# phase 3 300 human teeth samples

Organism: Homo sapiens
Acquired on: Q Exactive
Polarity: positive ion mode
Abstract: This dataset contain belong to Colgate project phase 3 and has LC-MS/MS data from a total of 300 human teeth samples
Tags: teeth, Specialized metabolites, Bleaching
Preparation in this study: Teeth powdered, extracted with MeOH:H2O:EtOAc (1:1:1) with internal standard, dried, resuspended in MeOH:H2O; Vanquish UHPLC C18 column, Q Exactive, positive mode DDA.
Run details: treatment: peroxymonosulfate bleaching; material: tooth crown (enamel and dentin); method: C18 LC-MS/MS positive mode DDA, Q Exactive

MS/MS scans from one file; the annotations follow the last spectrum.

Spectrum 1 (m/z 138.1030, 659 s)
'138.103' '100' precursor;
'56.050' '68' C3H6N+ loss of C4H6N2;
'98.072' '38' C4H8N3+ loss of C3H4;
'96.056' '34' C4H6N3+ loss of C3H6;
'97.076' '29' C5H9N2+ loss of C2H3N;
'121.076' '21' C7H9N2+ loss of NH3;
'122.071' '13' C6H8N3+ loss of CH4;
'98.048' '13';
'82.065' '12' C5H8N+ loss of C2H4N2;
'55.042' '12';
'83.061' '12' C4H7N2+ loss of C3H5N;
'81.045' '11' C4H5N2+ loss of C3H7N;
'55.030' '9' C2H3N2+ loss of C5H9N;
'95.060' '8' C5H7N2+ loss of C2H5N;
'110.071' '8' C5H8N3+ loss of C2H4;
'111.092' '7' C6H11N2+ loss of HCN;
'80.050' '7' C5H6N+ loss of C2H6N2;
'113.871' '6'
Spectrum 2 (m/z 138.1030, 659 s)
'98.072' '100' C4H8N3+ loss of C3H4;
'122.072' '44' C6H8N3+ loss of CH4;
'58.029' '32';
'99.056' '20';
'98.048' '18';
'123.092' '15';
'97.076' '15' C5H9N2+ loss of C2H3N;
'81.045' '15' C4H5N2+ loss of C3H7N;
'116.972' '13';
'95.061' '12' C5H7N2+ loss of C2H5N;
'57.045' '11' C2H5N2+ loss of C5H7N;
'56.050' '9' C3H6N+ loss of C4H6N2;
'99.092' '9' C5H11N2+ loss of C2HN;
'58.066' '9' C3H8N+ loss of C4H4N2;
'82.065' '8' C5H8N+ loss of C2H4N2;
'99.075' '6';
'112.087' '6' C5H10N3+ loss of C2H2;
'59.061' '5' C2H7N2+ loss of C5H5N
Spectrum 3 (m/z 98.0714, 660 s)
'81.045' '100' C4H5N2+ loss of NH3;
'98.071' '95' precursor;
'57.045' '30' C2H5N2+ loss of C2H3N;
'54.034' '24' C3H4N+ loss of CH4N2;
'82.048' '8';
'82.065' '6';
'71.061' '3';
'59.061' '2';
'56.050' '2';
'58.053' '1';
'55.038' '1';
'82.042' '1';
'58.049' '1';
'58.066' '1'
Spectrum 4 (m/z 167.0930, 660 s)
'125.083' '100' C5H9N4+ loss of C2H2O;
'124.087' '28' C6H10N3+ loss of HNCO;
'150.103' '17';
'167.092' '10' precursor;
'149.082' '9' C7H9N4+ loss of H2O;
'109.076' '7' C6H9N2+ loss of CH2N2O;
'126.086' '5';
'126.103' '5';
'59.061' '4' C2H7N2+ loss of C5H4N2O;
'83.061' '4' C4H7N2+ loss of C3H4N2O;
'97.076' '4' C5H9N2+ loss of C2H2N2O;
'98.071' '4';
'56.050' '3';
'111.092' '3';
'67.030' '3';
'110.071' '3';
'110.084' '2';
'122.072' '2'
Spectrum 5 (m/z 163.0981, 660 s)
'123.080' '100';
'82.053' '88';
'81.045' '73' C4H5N2+ loss of C4H6N2;
'163.098' '71' precursor;
'122.072' '69' C6H8N3+ loss of C2H3N;
'54.034' '59' C3H4N+ loss of C5H7N3;
'121.064' '15' C6H7N3+•;
'136.087' '13' C7H10N3+ loss of HCN;
'140.082' '7';
'146.072' '5' C8H8N3+ loss of NH3;
'121.077' '4' C7H9N2+ loss of CH2N2;
'95.061' '4';
'54.920' '3';
'79.998' '3'
Spectrum 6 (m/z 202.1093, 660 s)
'161.083' '100' C8H9N4+ loss of C2H3N;
'202.109' '20' precursor;
'179.094' '13';
'120.056' '10' C6H6N3+ loss of C4H6N2;
'128.143' '6';
'93.045' '5' C5H5N2+ loss of C5H7N3;
'162.088' '4';
'79.029' '4' C4H3N2+ loss of C6H9N3;
'124.087' '4';
'121.064' '3';
'134.072' '3';
'68.050' '3';
'171.008' '2';
'80.037' '2';
'66.034' '2';
'52.030' '2'
Spectrum 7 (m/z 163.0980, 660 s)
'123.080' '100';
'82.053' '96';
'122.072' '71' C6H8N3+ loss of C2H3N;
'163.098' '66' precursor;
'81.045' '63' C4H5N2+ loss of C4H6N2;
'54.034' '59' C3H4N+ loss of C5H7N3;
'83.024' '32';
'124.087' '23' C6H10N3+ loss of C2HN;
'140.082' '14';
'136.087' '11' C7H10N3+ loss of HCN;
'148.088' '11';
'124.051' '8';
'83.060' '7' C4H7N2+ loss of C4H4N2;
'83.057' '7';
'95.061' '6' C5H7N2+ loss of C3H4N2;
'107.061' '5' C6H7N2+ loss of C2H4N2;
'98.071' '5' C4H8N3+ loss of C4H3N;
'97.076' '4'
Spectrum 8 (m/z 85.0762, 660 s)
'85.076' '100' precursor;
'68.050' '72' C4H6N+ loss of NH3;
'58.066' '19' C3H8N+ loss of HCN;
'77.984' '6';
'64.025' '5';
'79.938' '5'

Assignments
1 (138.1030): The ion is C7H12N3+.
2 (138.1030): The ion is C7H12N3+.
3 (98.0714): The ion is C4H8N3+.
4 (167.0930): The ion is C7H11N4O+. Likely class: Organonitrogen compounds.
5 (163.0981): The ion is C8H11N4+.
6 (202.1093): The ion is C10H12N5+.
7 (163.0980): The ion is C8H11N4+.
8 (85.0762): The ion is C4H9N2+.
